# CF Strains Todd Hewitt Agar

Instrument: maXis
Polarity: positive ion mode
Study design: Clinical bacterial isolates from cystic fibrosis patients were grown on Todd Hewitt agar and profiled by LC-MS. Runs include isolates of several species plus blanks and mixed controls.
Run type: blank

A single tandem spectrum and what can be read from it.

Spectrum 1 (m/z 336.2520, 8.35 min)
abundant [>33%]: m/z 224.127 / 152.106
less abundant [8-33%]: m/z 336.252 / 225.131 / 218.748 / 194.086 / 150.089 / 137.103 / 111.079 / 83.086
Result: Ion formula C20H34NO3+; adduct and structure open. (p = 0.93).
Peak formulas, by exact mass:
83.086 C6H11+
111.079 C7H11O+
152.106 C9H14NO+ (C11H20O2 lost)
224.127 C12H18NO3+ (C8H16 lost)
336.252 C20H34NO3+ (precursor)
